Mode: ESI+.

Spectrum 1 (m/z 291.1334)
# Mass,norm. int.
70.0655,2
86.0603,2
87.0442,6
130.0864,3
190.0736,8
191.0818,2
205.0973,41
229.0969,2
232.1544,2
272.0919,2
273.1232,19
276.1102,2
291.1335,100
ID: C15H19N2O4+; most likely C15H18N2O4 as [M+H]+. No structure assigned. Estimated probability 0.82. tR 1.7 min.
Peak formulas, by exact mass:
70.0655 = C4H8N+
86.0603 = C4H8NO+
87.0442 = C4H7O2+
130.0864 = C6H12NO2+
190.0736 = C10H10N2O2+•
191.0818 = C10H11N2O2+
205.0973 = C11H13N2O2+
229.0969 = C13H13N2O2+
273.1232 = C15H17N2O3+
291.1335 = C15H19N2O4+ (precursor)

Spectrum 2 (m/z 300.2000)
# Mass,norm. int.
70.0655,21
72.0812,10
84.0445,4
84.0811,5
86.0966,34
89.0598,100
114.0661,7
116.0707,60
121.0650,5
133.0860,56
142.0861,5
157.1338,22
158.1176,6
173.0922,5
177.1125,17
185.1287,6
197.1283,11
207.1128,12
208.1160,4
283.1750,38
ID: Composition C12H30NO7+; not identified further. Estimated probability 1.00. tR 1.4 min.
Peak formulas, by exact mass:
89.0598 = C4H9O2+
121.0650 = C8H9O+
133.0860 = C6H13O3+
158.1176 = C8H16NO2+
283.1750 = C12H27O7+

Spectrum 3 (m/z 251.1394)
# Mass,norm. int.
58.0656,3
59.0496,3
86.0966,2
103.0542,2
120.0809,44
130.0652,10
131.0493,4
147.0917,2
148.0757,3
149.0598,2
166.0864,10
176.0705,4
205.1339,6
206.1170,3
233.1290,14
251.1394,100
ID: C13H19N2O3+; most likely C13H18N2O3 as [M+H]+. No structure assigned. Likely class: Carboxylic acids and derivatives. Estimated probability 0.82. tR 1.7 min.
Peak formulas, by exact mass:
58.0656 = C3H8N+
59.0496 = C3H7O+
86.0966 = C5H12N+
103.0542 = C8H7+
120.0809 = C8H10N+
130.0652 = C9H8N+
131.0493 = C9H7O+
147.0917 = C9H11N2+
148.0757 = C9H10NO+
149.0598 = C9H9O2+
166.0864 = C9H12NO2+
176.0705 = C10H10NO2+
205.1339 = C12H17N2O+
206.1170 = C12H16NO2+
233.1290 = C13H17N2O2+
251.1394 = C13H19N2O3+ (precursor)
Possible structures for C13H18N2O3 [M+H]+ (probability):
2-[[(2S)-2-aminobutanoyl]amino]-3-phenylpropanoic acid, CCC(N)C(=O)NC(Cc1ccccc1)C(=O)O 18%
not listed 82%

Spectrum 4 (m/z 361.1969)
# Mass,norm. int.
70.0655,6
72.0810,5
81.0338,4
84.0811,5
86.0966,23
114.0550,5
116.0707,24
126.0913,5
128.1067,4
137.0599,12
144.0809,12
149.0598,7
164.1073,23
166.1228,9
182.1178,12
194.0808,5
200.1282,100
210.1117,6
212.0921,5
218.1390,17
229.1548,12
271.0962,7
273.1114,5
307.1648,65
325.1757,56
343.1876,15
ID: C16H29N2O7+; most likely C16H28N2O7 as [M+H]+. No structure assigned. Likely class: Carboxylic acids and derivatives. Estimated probability 0.77. tR 1.5 min.
Peak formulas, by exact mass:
70.0655 = C4H8N+
72.0810 = C4H10N+
81.0338 = C5H5O+
84.0811 = C5H10N+
86.0966 = C5H12N+
114.0550 = C5H8NO2+
116.0707 = C5H10NO2+
126.0913 = C7H12NO+
128.1067 = C7H14NO+
137.0599 = C8H9O2+
144.0809 = C10H10N+
149.0598 = C9H9O2+
164.1073 = C10H14NO+
166.1228 = C10H16NO+
182.1178 = C10H16NO2+
194.0808 = C10H12NO3+
200.1282 = C10H18NO3+
210.1117 = C11H16NO3+
212.0921 = C10H14NO4+
218.1390 = C10H20NO4+
229.1548 = C11H21N2O3+
307.1648 = C16H23N2O4+
325.1757 = C16H25N2O5+
343.1876 = C16H27N2O6+

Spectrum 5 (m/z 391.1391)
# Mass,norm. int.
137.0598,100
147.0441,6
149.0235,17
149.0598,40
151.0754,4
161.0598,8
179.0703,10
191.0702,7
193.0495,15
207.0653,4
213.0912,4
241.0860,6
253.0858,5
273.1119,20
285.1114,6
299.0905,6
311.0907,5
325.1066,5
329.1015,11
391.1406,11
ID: Composition C20H23O8+; not identified further. Estimated probability 1.00. tR 1.7 min.
Peak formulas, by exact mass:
137.0598 = C8H9O2+
147.0441 = C9H7O2+
149.0235 = C8H5O3+
149.0598 = C9H9O2+
151.0754 = C9H11O2+
161.0598 = C10H9O2+
179.0703 = C10H11O3+
191.0702 = C11H11O3+
193.0495 = C10H9O4+
207.0653 = C11H11O4+
213.0912 = C14H13O2+
241.0860 = C15H13O3+
253.0858 = C16H13O3+
273.1119 = C16H17O4+
285.1114 = C17H17O4+
299.0905 = C17H15O5+
311.0907 = C18H15O5+
325.1066 = C19H17O5+
329.1015 = C18H17O6+
391.1406 = C20H23O8+ (precursor)

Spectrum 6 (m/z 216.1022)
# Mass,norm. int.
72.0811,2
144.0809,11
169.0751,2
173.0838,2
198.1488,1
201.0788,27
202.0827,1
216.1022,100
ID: C13H14NO2+; most likely C13H13NO2 as [M+H]+. No structure assigned. Estimated probability 0.88. tR 1.8 min.
Peak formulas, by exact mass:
144.0809 = C10H10N+
201.0788 = C12H11NO2+•
216.1022 = C13H14NO2+ (precursor)
Possible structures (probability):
6-dimethylamino-2-naphthoic acid, CN(C)c1ccc2cc(C(=O)O)ccc2c1 as [M+H]+ 9%
2-methoxy-4-(1-methyl-4-pyridin-1-iumyl)phenol, COc1cc(-c2cc[n+](C)cc2)ccc1O as [M]+ 6%
5-methoxy-1,2,3,4-tetrahydrocyclopenta[b]quinolin-9-one, COc1cccc2c(=O)c3c([nH]c12)CCC3 as [M+H]+ 3%
not listed 82%

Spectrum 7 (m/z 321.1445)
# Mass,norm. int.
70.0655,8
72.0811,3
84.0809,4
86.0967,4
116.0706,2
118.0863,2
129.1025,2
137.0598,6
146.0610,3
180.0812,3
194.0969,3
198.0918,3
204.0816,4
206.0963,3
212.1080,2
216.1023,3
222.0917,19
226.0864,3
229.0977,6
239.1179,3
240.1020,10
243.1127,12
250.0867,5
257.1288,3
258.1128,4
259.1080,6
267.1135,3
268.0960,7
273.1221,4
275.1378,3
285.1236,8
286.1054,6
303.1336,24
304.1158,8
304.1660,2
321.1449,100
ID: C16H21N2O5+; most likely C16H20N2O5 as [M+H]+. No structure assigned. Estimated probability 0.70. tR 1.6 min.
Peak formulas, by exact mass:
70.0655 = C4H8N+
72.0811 = C4H10N+
84.0809 = C5H10N+
86.0967 = C5H12N+
116.0706 = C5H10NO2+
118.0863 = C5H12NO2+
129.1025 = C6H13N2O+
137.0598 = C8H9O2+
146.0610 = C9H8NO+
180.0812 = C13H10N+
194.0969 = C14H12N+
198.0918 = C13H12NO+
204.0816 = C15H10N+
206.0963 = C15H12N+
212.1080 = C14H14NO+
216.1023 = C13H14NO2+
222.0917 = C15H12NO+
226.0864 = C14H12NO2+
229.0977 = C13H13N2O2+
239.1179 = C15H15N2O+
240.1020 = C15H14NO2+
243.1127 = C14H15N2O2+
250.0867 = C16H12NO2+
257.1288 = C15H17N2O2+
258.1128 = C15H16NO3+
259.1080 = C14H15N2O3+
267.1135 = C16H15N2O2+
268.0960 = C16H14NO3+
273.1221 = C15H17N2O3+
275.1378 = C15H19N2O3+
285.1236 = C16H17N2O3+
303.1336 = C16H19N2O4+
321.1449 = C16H21N2O5+ (precursor)

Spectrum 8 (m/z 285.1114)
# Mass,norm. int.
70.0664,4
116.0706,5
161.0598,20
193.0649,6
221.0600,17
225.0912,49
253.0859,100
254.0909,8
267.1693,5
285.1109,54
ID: Composition C17H17O4+; not identified further. Estimated probability 1.00. tR 1.7 min.
Peak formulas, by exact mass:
161.0598 = C10H9O2+
193.0649 = C14H9O+
221.0600 = C15H9O2+
225.0912 = C15H13O2+
253.0859 = C16H13O3+
285.1109 = C17H17O4+ (precursor)

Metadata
Organism or sample type: Homo sapiens
MS platform: Q Exactive
Study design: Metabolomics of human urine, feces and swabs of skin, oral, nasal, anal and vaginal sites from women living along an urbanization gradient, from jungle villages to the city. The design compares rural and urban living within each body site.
Clinical group: healthy
Method: C18 positive ESI, Q Exactive
Extract: ethanol-water (9:1)
Material: feces
Study: Amerindians UrbanizationGradient
Repository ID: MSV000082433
